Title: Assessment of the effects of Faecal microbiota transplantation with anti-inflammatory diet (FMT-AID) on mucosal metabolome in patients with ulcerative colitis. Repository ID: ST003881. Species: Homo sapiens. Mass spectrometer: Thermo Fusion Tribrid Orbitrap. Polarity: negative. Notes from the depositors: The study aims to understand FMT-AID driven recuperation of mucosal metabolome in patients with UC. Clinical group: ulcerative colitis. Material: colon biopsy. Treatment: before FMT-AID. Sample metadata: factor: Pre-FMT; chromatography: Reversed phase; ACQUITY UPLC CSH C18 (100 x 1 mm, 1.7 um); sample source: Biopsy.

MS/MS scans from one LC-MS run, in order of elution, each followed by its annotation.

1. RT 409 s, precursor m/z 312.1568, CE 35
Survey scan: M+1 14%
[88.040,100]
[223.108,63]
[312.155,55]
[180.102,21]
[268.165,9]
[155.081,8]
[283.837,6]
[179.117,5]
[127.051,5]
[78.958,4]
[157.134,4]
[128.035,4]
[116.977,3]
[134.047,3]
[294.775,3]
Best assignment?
The ion is C14H22N3O5-.
Peak assignments: 312.155 C14H22N3O5- (precursor); 268.165 C13H22N3O3- (loss of CO2); 223.108 C11H15N2O3- (loss of C3H7NO2); 180.102 C10H14NO2-; 179.117 C10H15N2O-; 155.081 C7H11N2O2-; 127.051 C5H7N2O2-; 88.040 C3H6NO2-

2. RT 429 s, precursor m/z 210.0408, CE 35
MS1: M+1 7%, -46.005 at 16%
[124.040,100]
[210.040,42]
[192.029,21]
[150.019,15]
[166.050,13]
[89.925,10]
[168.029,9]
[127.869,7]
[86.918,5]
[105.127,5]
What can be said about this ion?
The ion is C9H8NO5-. Class: Benzene and substituted derivatives.
Peak assignments: 210.040 C9H8NO5- (precursor); 192.029 C9H6NO4- (loss of H2O); 168.029 C7H6NO4- (loss of C2H2O); 166.050 C8H8NO3- (loss of CO2); 150.019 C7H4NO3- (loss of C2H4O2); 124.040 C6H6NO2- (loss of C3H2O3)

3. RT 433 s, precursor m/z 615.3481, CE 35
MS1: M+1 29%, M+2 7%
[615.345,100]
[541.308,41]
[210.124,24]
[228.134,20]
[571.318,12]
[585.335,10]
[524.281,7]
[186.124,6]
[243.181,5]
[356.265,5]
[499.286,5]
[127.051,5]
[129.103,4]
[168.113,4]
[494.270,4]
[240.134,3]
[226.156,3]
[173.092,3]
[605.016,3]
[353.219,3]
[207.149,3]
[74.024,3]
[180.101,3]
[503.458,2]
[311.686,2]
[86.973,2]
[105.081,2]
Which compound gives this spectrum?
The ion is C26H47N8O9-.
Peak assignments: 615.345 C26H47N8O9- (precursor); 585.335 C25H45N8O8- (loss of CH2O); 571.318 C24H43N8O8- (loss of C2H4O); 541.308 C23H41N8O7- (loss of C3H6O2); 524.281 C23H38N7O7- (loss of C3H9NO2); 499.286 C22H39N6O7-; 494.270 C22H36N7O6-; 356.265 C17H34N5O3-; 243.181 C11H23N4O2-; 240.134 C11H18N3O3-; 228.134 C10H18N3O3-; 210.124 C10H16N3O2-; 207.149 C12H19N2O-; 186.124 C8H16N3O2-; 180.101 C10H14NO2-; 173.092 C7H13N2O3-; 168.113 C8H14N3O-; 129.103 C6H13N2O-; 127.051 C5H7N2O2-; 74.024 C2H4NO2-

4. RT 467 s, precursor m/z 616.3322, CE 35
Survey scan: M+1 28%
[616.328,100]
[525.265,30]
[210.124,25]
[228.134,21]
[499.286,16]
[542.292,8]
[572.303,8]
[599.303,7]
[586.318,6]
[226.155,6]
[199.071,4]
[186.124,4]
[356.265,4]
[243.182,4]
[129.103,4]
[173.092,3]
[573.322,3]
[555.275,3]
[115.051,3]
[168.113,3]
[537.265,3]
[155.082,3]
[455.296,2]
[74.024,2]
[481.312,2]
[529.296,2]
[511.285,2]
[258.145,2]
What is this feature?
The ion is C26H46N7O10-.
Peak assignments: 616.328 C26H46N7O10- (precursor); 599.303 C26H43N6O10- (loss of NH3); 586.318 C25H44N7O9- (loss of CH2O); 573.322 C25H45N6O9- (loss of HNCO); 555.275 C24H39N6O9- (loss of C2H7NO); 542.292 C23H40N7O8- (loss of C3H6O2); 537.265 C24H37N6O8- (loss of C2H9NO2); 529.296 C23H41N6O8- (loss of C3H5NO2); 525.265 C23H37N6O8- (loss of C3H9NO2); 511.285 C23H39N6O7-; 499.286 C22H39N6O7-; 481.312 C23H41N6O5-; 356.265 C17H34N5O3-; 243.182 C11H23N4O2-; 228.134 C10H18N3O3-; 226.155 C11H20N3O2-; 210.124 C10H16N3O2-; 199.071 C8H11N2O4-; 186.124 C8H16N3O2-; 173.092 C7H13N2O3-; 168.113 C8H14N3O-; 155.082 C7H11N2O2-; 129.103 C6H13N2O-; 115.051 C4H7N2O2-; 74.024 C2H4NO2-

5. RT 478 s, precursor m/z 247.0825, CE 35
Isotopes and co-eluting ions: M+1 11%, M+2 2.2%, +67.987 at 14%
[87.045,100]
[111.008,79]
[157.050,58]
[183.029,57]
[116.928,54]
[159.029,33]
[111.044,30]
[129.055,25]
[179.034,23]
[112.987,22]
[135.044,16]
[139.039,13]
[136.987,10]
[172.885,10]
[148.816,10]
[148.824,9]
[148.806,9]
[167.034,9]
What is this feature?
C10H15O7-; most likely C10H16O7 as [M-H]-. No structure assigned. Class: Carboxylic acids and derivatives.
Peak assignments: 183.029 C8H7O5- (loss of C2H8O2); 179.034 C9H7O4- (loss of CH8O3); 167.034 C8H7O4- (loss of C2H8O3); 159.029 C6H7O5- (loss of C4H8O2); 157.050 C7H9O4- (loss of C3H6O3); 139.039 C7H7O3-; 135.044 C8H7O2-; 129.055 C6H9O3-; 112.987 C4HO4-; 111.044 C6H7O2-; 111.008 C5H3O3-; 87.045 C4H7O2-
Ranked candidates for C10H16O7 [M-H]-: CCOC(=O)CC(O)(CC(=O)OCC)C(=O)O (0.49); 5-ethoxy-3-ethoxycarbonyl-3-hydroxy-5-oxopentanoic acid, CCOC(=O)CC(O)(CC(=O)O)C(=O)OCC (0.19); not listed (0.32)

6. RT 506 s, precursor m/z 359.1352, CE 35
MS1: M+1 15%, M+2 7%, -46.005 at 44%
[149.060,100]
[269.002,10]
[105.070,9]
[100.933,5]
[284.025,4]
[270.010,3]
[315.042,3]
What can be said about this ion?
The ion is C16H23O9-.
Peak assignments: 149.060 C9H9O2-; 105.070 C8H9-

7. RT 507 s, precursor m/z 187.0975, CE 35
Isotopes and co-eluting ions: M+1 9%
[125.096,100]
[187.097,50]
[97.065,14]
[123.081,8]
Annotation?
The ion is C9H15O4-. Class: Fatty Acyls.
Peak assignments: 187.097 C9H15O4- (precursor); 125.096 C8H13O- (loss of CH2O3); 123.081 C8H11O- (loss of CH2O2 + H2O); 97.065 C6H9O- (loss of C3H6O3)

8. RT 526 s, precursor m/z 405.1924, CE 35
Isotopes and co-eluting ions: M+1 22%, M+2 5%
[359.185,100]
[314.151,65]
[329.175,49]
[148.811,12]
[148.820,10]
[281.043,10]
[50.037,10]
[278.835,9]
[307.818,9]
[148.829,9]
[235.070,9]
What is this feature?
The ion is C22H29O7-.
Peak assignments: 359.185 C21H27O5- (loss of CH2O2); 314.151 C19H22O4-•
